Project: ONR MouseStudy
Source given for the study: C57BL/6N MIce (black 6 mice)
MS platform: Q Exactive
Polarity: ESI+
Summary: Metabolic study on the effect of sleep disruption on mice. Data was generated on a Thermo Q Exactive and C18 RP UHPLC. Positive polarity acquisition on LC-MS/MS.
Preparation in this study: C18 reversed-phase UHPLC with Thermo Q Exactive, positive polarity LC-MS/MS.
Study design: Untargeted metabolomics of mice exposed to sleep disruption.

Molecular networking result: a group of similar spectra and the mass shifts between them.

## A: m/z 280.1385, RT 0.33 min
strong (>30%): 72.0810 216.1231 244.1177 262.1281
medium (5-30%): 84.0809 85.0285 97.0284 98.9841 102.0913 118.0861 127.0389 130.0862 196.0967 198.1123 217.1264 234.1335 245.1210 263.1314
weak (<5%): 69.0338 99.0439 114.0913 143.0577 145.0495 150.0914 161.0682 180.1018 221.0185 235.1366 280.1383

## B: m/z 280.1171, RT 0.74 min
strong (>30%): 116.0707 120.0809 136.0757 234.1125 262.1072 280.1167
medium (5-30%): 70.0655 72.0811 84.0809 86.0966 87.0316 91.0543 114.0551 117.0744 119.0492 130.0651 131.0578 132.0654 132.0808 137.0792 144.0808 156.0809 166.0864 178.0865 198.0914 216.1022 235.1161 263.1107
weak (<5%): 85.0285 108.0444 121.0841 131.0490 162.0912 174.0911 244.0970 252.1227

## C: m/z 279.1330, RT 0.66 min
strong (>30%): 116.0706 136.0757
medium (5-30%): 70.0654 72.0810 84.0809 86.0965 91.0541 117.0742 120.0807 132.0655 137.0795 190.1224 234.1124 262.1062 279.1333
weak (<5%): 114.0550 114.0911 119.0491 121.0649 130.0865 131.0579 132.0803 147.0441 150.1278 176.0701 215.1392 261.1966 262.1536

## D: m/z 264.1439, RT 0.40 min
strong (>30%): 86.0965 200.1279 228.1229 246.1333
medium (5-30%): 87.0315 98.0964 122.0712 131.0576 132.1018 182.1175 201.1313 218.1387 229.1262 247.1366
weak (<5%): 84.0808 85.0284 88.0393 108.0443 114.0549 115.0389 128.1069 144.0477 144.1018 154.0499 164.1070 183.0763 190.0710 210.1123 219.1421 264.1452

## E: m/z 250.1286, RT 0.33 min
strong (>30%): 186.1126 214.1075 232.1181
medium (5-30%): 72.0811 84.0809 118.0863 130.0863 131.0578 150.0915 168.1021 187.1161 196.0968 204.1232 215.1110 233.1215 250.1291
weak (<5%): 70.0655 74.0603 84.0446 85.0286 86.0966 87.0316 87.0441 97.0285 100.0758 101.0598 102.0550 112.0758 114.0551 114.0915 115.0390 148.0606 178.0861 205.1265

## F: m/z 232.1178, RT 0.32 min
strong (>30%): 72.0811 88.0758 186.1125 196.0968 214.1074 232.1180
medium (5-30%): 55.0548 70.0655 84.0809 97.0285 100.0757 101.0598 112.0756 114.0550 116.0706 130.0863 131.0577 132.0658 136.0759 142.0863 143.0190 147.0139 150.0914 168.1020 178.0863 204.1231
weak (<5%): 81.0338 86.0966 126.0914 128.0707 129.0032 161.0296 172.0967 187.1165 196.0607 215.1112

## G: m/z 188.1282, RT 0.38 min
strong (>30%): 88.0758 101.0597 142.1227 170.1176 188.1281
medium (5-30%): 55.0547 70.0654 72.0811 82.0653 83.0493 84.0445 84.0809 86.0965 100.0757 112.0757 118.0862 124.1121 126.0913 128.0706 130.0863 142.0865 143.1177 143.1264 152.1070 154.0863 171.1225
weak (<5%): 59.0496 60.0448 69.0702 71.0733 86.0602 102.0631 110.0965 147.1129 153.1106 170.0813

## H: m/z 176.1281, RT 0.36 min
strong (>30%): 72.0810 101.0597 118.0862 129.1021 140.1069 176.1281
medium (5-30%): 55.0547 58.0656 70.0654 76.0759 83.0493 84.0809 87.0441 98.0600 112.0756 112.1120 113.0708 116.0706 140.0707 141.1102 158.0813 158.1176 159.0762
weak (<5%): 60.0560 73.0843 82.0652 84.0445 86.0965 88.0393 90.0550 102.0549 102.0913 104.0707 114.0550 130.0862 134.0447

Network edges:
C to B: +0.9841, +O -HN
F to B: +47.9993, +C4
G to F: +43.9897, +CO2
F to E: +18.0108, +H2O
H to G: +12.0001, +C
E to D: +14.0153, +CH2
E to A: +30.0099, +CH2O

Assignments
C: [M+H]+ of tyrosyl-proline (C14H18N2O4); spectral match. NC(Cc1ccc(O)cc1)C(=O)N1CCCC1C(=O)O. (Carboxylic acids and derivatives)
B: Ion formula C14H18NO5+; adduct and structure open. Possibly formed in the source.
F: Peaks explained: 214.1074 C10H16NO4+, 186.1125 C9H16NO3+, 88.0758 C4H10NO+, 72.0811 C4H10N+. Ion formula C10H18NO5+; adduct and structure open. Class: Carboxylic acids and derivatives. Estimated probability 0.99.
G: Main product ions: 170.1176 C9H16NO2+, 142.1227 C8H16NO+, 101.0597 C5H9O2+, 88.0758 C4H10NO+. Likely formula C9H17NO3 ([M+H]+, ion C9H18NO3+). Estimated probability 0.82.
E: Likely formula C10H19NO6 ([M+H]+, ion C10H20NO6+). Class: Carboxylic acids and derivatives.
H: Likely formula C8H17NO3 ([M+H]+, ion C8H18NO3+).
D: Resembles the [M+H]+ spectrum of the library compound (CC(C)CC(NC(C=O)C(O)C(O)C(O)CO)C(=O)O, m/z 294.1547); the precursor differs by -CH2O. Likely C11H21NO6, observed as [M+H]+. The link is tentative.
A: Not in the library, but it fragments like a known compound (CC(C)(C)C(N)C(=O)OCC(=O)C(O)C(O)C(O)CO) offset by -14.0157 = -CH2. Likely C11H21NO7, observed as [M+H]+. The link is tentative.
